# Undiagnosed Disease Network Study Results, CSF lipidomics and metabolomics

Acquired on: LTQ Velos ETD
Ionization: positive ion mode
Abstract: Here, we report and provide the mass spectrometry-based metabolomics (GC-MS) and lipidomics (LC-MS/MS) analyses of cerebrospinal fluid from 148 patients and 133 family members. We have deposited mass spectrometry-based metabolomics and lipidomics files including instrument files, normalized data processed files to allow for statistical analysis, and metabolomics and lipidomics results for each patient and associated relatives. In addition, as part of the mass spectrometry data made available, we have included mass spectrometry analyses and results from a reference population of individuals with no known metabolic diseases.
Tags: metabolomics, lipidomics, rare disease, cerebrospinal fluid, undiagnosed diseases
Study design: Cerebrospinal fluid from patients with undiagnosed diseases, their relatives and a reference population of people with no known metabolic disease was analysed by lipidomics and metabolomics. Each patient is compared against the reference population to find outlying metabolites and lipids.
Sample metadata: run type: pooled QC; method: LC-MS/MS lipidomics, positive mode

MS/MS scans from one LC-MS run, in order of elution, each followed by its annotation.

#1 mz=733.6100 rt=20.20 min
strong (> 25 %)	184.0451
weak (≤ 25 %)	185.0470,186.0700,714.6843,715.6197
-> Not annotated.

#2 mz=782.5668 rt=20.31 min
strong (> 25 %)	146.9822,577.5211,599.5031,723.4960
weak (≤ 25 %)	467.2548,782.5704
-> Lipid PC 34:1 (C42H82NO8P, [M+Na]+); chains and positions are not fixed. (p = 0.96).
Peak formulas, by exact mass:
  146.9822 C2H5NaO4P+
  467.2548 C23H41NaO6P+
  577.5211 C37H69O4+
  723.4960 C39H73NaO8P+ (C3H9N lost)
  782.5704 C42H82NNaO8P+ (precursor)

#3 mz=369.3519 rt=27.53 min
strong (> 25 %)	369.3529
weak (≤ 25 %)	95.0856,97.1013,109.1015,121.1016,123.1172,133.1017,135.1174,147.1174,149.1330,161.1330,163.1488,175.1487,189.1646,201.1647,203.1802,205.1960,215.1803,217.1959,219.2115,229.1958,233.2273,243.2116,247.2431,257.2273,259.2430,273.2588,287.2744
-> The ion is C27H45+. Likely class: Steroids and steroid derivatives. (p = 1.00).
Peak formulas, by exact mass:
  95.0856 C7H11+
  97.1013 C7H13+
  109.1015 C8H13+
  121.1016 C9H13+
  123.1172 C9H15+
  133.1017 C10H13+
  135.1174 C10H15+
  147.1174 C11H15+
  149.1330 C11H17+
  161.1330 C12H17+
  163.1488 C12H19+
  175.1487 C13H19+
  189.1646 C14H21+
  201.1647 C15H21+
  203.1802 C15H23+
  205.1960 C15H25+
  215.1803 C16H23+
  217.1959 C16H25+
  219.2115 C16H27+
  229.1958 C17H25+
  233.2273 C17H29+
  243.2116 C18H27+
  247.2431 C18H31+
  257.2273 C19H29+
  259.2430 C19H31+
  273.2588 C20H33+ (C7H12 lost)
  287.2744 C21H35+ (C6H10 lost)
  369.3529 C27H45+ (precursor)

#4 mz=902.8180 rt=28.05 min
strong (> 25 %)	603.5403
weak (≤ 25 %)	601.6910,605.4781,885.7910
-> [M+NH4]+ of TG 54:3, C57H104O6 (rule-based lipid annotation). Only the total of carbons and double bonds is known.
Peak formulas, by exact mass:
  605.4781 C37H65O6+
  885.7910 C57H105O6+ (NH3 lost)

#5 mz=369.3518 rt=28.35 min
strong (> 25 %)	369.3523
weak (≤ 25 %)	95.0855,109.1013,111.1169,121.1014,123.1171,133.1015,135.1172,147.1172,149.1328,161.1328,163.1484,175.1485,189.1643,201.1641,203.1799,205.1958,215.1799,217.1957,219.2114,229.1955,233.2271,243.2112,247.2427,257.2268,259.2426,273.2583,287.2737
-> The ion is C27H45+. (p = 1.00).
Peak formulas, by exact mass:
  95.0855 C7H11+
  109.1013 C8H13+
  111.1169 C8H15+
  121.1014 C9H13+
  123.1171 C9H15+
  133.1015 C10H13+
  135.1172 C10H15+
  147.1172 C11H15+
  149.1328 C11H17+
  161.1328 C12H17+
  163.1484 C12H19+
  175.1485 C13H19+
  189.1643 C14H21+
  201.1641 C15H21+
  203.1799 C15H23+
  205.1958 C15H25+
  215.1799 C16H23+
  217.1957 C16H25+
  219.2114 C16H27+
  229.1955 C17H25+
  233.2271 C17H29+
  243.2112 C18H27+
  247.2427 C18H31+
  257.2268 C19H29+
  259.2426 C19H31+
  273.2583 C20H33+ (C7H12 lost)
  287.2737 C21H35+ (C6H10 lost)
  369.3523 C27H45+ (precursor)

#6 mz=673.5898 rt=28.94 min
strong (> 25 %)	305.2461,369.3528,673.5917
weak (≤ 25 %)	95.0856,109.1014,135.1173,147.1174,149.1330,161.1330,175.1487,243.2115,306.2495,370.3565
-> Likely formula C45H78O2 ([M+Na]+, ion C45H78NaO2+). Likely class: Steroids and steroid derivatives. (p = 0.97).
Peak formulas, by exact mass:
  109.1014 C8H13+
  135.1173 C10H15+
  147.1174 C11H15+
  149.1330 C11H17+
  161.1330 C12H17+
  175.1487 C13H19+
  305.2461 C18H34NaO2+
  369.3528 C27H45+
  673.5917 C45H78NaO2+ (precursor)

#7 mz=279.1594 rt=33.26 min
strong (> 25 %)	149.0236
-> Likely formula C16H22O4 ([M+H]+, ion C16H23O4+). Likely class: Benzene and substituted derivatives. (p = 0.93).
Chance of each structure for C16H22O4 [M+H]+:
  Dibutyl phthalate, CCCCOC(=O)c1ccccc1C(=O)OCCCC: 0.30
  Octyl hydrogen phthalate, CCCCCCCCOC(=O)c1ccccc1C(=O)O: 0.07
  Diisobutyl phthalate, CC(C)COC(=O)c1ccccc1C(=O)OCC(C)C: 0.06
  not listed: 0.57
Peak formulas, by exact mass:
  149.0236 C8H5O3+
